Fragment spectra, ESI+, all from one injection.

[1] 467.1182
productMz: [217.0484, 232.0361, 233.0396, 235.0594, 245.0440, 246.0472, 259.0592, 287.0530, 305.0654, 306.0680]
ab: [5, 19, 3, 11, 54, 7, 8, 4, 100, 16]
ion: ["C12H9O4+", "C12H8O5+•", null, "C12H11O5+", "C13H9O5+", null, "C14H11O5+", null, "C15H13O7+", null]
What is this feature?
Likely formula C21H22O12 ([M+H]+, ion C21H23O12+). (p = 0.92). Eluted at 2.6 min.

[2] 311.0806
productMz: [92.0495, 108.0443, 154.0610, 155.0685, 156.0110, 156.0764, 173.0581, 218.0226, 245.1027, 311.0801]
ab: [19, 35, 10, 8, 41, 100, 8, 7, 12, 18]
ion: ["C6H6N+", "C6H6NO+", "C6H8N3O2+", null, "C6H6NO2S+", "C6H10N3O2+", null, "C6H8N3O4S+ (C6H7N lost)", "C12H13N4O2+ (H2O2S lost)", "C12H15N4O4S+ (precursor)"]
Best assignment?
The ion is C12H15N4O4S+. Class: Benzene and substituted derivatives. (p = 1.00). Eluted at 3.9 min.

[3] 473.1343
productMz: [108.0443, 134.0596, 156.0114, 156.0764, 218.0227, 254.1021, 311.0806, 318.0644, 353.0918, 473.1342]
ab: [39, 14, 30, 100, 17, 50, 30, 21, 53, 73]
ion: ["C6H6NO+", "C8H8NO+", "C6H6NO2S+", "C6H10N3O2+", null, "C12H16NO5+", "C12H15N4O4S+", "C12H16NO7S+", "C14H17N4O5S+", "C18H25N4O9S+ (precursor)"]
What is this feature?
Likely formula C18H24N4O9S ([M+H]+, ion C18H25N4O9S+). Class: Benzene and substituted derivatives. (p = 1.00). Eluted at 3.2 min.
Possible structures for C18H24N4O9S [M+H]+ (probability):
COc1cc(NS(=O)(=O)c2ccc(NC3OC(CO)C(O)C(O)C3O)cc2)nc(OC)n1 (in silico) (0.18)
none of these (0.82)

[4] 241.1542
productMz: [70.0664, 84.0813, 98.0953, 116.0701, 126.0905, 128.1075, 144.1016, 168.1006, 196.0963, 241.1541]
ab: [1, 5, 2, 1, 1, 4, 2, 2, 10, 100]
ion: [null, "C5H10N+", "C6H12N+", "C5H10NO2+", "C7H12NO+", "C7H14NO+", "C7H14NO2+ (C5H7NO lost)", "C9H14NO2+ (C3H7NO lost)", "C10H14NO3+ (C2H7N lost)", "C12H21N2O3+ (precursor)"]
What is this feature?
The ion is C12H21N2O3+. (p = 0.95). Eluted at 0.4 min.

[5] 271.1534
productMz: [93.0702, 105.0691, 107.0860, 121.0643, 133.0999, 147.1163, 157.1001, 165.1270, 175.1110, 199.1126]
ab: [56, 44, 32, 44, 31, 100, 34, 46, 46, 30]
ion: ["C7H9+", "C8H9+", "C8H11+", "C8H9O+", "C10H13+", "C11H15+", "C12H13+", "C11H17O+", "C12H15O+ (C2H8O4 lost)", null]
Annotation?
Likely formula C14H22O5 ([M+H]+, ion C14H23O5+). (p = 0.94). Eluted at 3.7 min.
Possible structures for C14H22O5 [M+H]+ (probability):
10-hydroxy-4,9-dimethyldodeca-3,6-dienedioic acid, CC(=CCC(=O)O)CC=CCC(C)C(O)CC(=O)O (0.12)
none of these (0.88)

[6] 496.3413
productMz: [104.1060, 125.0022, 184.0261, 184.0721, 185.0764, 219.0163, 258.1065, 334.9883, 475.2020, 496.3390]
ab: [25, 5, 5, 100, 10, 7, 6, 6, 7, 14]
ion: ["C5H14NO+", null, null, "C5H15NO4P+", null, null, null, null, null, "C24H51NO7P+ (precursor)"]
Identity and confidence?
lysophosphatidylcholine; LPC 16:0; C24H50NO7P; [M+H]+. Eluted at 6.5 min.

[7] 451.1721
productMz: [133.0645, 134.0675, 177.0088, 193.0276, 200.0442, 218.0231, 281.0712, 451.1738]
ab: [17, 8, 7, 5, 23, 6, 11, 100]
ion: ["C9H9O+", null, null, null, "C10H9NaO3+•", null, null, "C24H28NaO7+ (precursor)"]
Annotation?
The ion is C24H28NaO7+. This ion alone may not settle the call. (p = 0.90). Eluted at 5.3 min.

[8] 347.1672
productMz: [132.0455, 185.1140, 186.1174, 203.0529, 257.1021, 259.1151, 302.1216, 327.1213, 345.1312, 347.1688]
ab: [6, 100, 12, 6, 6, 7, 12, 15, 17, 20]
ion: [null, "C8H18NaO3+", null, "C6H12NaO6+", null, "C10H20NaO6+ (C4H8O2 lost)", null, null, null, "C14H28NaO8+ (precursor)"]
Identity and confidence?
Likely formula C14H28O8 ([M+Na]+, ion C14H28NaO8+). (p = 0.91). Eluted at 0.9 min.
Possible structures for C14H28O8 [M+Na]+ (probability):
CCCCOCCOCCOC1OC(CO)C(O)C(O)C1O (0.37)
none of these (0.63)

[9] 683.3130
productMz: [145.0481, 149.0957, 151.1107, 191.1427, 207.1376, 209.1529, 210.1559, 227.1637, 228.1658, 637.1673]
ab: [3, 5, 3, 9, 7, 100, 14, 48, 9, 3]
ion: [null, "C10H13O+", null, "C13H19O+", "C13H19O2+", "C13H21O2+", null, "C13H23O3+", null, null]
Which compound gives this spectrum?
Likely formula C30H50O17 ([M+H]+, ion C30H51O17+). (p = 0.98). Eluted at 2.8 min.

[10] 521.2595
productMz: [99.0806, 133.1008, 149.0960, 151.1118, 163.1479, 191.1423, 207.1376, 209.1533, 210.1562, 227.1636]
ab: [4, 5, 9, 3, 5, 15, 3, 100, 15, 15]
ion: ["C6H11O+", "C10H13+", "C10H13O+", null, "C12H19+", "C13H19O+", null, "C13H21O2+", null, "C13H23O3+"]
Annotation?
The ion is C24H41O12+. (p = 1.00). Eluted at 3.1 min.

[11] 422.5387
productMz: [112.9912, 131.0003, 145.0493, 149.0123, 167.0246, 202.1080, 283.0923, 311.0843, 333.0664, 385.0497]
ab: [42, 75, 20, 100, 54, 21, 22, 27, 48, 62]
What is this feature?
Not annotated. Eluted at 3.9 min.

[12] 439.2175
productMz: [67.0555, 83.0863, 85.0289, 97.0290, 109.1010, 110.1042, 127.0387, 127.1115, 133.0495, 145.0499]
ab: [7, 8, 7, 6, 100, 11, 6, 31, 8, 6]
ion: [null, "C6H11+", "C4H5O2+", "C5H5O2+", "C8H13+", null, "C6H7O3+", "C8H15O+", "C5H9O4+", "C6H9O4+"]
Annotation?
Likely formula C19H34O11 ([M+H]+, ion C19H35O11+). (p = 0.73). Eluted at 2.9 min.

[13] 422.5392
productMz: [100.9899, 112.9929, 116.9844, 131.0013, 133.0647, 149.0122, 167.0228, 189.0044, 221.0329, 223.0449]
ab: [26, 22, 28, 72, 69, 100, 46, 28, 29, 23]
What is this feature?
Unknown. Eluted at 4.9 min.

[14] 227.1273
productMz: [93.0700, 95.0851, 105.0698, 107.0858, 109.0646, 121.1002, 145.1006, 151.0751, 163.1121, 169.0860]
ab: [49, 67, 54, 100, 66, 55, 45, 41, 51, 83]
ion: ["C7H9+", "C7H11+", "C8H9+", "C8H11+", "C7H9O+", "C9H13+", "C11H13+ (CH6O4 lost)", "C9H11O2+ (C3H8O2 lost)", "C11H15O+ (CH2O2 + H2O lost)", "C9H13O3+ (C3H6O lost)"]
Identity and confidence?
Likely formula C12H18O4 ([M+H]+, ion C12H19O4+). (p = 0.88). Eluted at 3.3 min.

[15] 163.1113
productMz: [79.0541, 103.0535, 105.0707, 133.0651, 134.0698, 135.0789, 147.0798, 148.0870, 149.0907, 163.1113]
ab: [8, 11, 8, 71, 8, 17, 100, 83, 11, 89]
ion: ["C6H7+ (C5H8O lost)", "C8H7+ (C3H8O lost)", null, "C9H9O+ (C2H6 lost)", null, null, "C10H11O+ (CH4 lost)", "C10H12O+•", null, "C11H15O+ (precursor)"]
What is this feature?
The ion is C11H15O+. (p = 0.97). Eluted at 3.6 min.

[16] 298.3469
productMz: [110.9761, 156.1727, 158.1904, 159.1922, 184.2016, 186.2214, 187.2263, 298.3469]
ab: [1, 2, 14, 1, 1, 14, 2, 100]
ion: [null, null, "C10H24N+", null, null, "C12H28N+", null, "C20H44N+ (precursor)"]
What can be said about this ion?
The ion is C20H44N+. Class: Organonitrogen compounds. (p = 1.00). Eluted at 6.8 min.

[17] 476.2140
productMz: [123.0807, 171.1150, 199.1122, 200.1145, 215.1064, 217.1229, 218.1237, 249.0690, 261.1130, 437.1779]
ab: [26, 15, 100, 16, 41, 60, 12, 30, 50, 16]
ion: ["C8H11O+", null, "C14H15O+", null, "C14H15O2+", "C14H17O2+", null, null, "C18H15NO+•", null]
Which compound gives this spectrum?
The ion is C21H34NO11+. (p = 0.99). Eluted at 1.9 min.

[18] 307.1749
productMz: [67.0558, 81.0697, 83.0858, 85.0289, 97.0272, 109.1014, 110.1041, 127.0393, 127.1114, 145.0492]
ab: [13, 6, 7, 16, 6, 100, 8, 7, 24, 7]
ion: [null, "C6H9+", "C6H11+", "C4H5O2+", "C5H5O2+", "C8H13+", null, "C6H7O3+", "C8H15O+", "C6H9O4+"]
What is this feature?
The ion is C14H27O7+. (p = 1.00). Eluted at 2.9 min.

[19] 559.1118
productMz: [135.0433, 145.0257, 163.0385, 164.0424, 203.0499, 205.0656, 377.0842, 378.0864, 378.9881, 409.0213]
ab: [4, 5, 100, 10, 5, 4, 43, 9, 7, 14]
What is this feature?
No confident match or formula. Eluted at 2.2 min.

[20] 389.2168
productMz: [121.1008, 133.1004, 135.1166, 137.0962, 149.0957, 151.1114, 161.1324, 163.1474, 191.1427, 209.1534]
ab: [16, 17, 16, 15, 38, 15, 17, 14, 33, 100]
ion: ["C9H13+", "C10H13+", "C10H15+", "C9H13O+", "C10H13O+", "C10H15O+", "C12H17+", "C12H19+", "C13H19O+", "C13H21O2+"]
Best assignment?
Likely formula C19H32O8 ([M+H]+, ion C19H33O8+). (p = 0.97). Eluted at 3.1 min.

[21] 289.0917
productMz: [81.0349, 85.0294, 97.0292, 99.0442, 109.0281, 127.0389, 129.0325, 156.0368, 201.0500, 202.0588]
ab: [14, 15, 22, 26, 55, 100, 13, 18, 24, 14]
ion: [null, null, null, "C5H7O2+", "C6H5O2+", "C6H7O3+", "C9H5O+", null, null, null]
Identity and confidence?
The ion is C12H17O8+. (p = 0.99). Eluted at 0.3 min.

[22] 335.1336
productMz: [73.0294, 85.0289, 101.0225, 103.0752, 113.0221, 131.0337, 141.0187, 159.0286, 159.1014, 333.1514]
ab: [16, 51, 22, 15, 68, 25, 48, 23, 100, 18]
ion: [null, "C4H5O2+", "C4H5O3+", "C5H11O2+", "C5H5O3+", "C5H7O4+", "C6H5O4+", "C6H7O5+", "C8H15O3+", null]
Best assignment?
The ion is C14H23O9+. (p = 1.00). Eluted at 2.6 min.

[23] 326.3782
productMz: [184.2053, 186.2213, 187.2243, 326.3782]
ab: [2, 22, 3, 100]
ion: ["C12H26N+", "C12H28N+", null, "C22H48N+ (precursor)"]
Identity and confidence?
Didecyl-dimethylammonium, CCCCCCCCCC[N+](C)(C)CCCCCCCCCC or a close isomer (C22H48N, [M]+). Class: Organonitrogen compounds. (p = 0.96). Eluted at 7.4 min.
Possible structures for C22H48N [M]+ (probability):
Didecyl-dimethylammonium, CCCCCCCCCC[N+](C)(C)CCCCCCCCCC (0.96)
none of these (0.04)

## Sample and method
Organism or sample type: Malus domestica
MS platform: maXis
Material: apple cider
Extract: ethanol-water (9:1)
Method: maXis Impact HD, C18, positive
Strain: Fuji
Keywords: apple cider
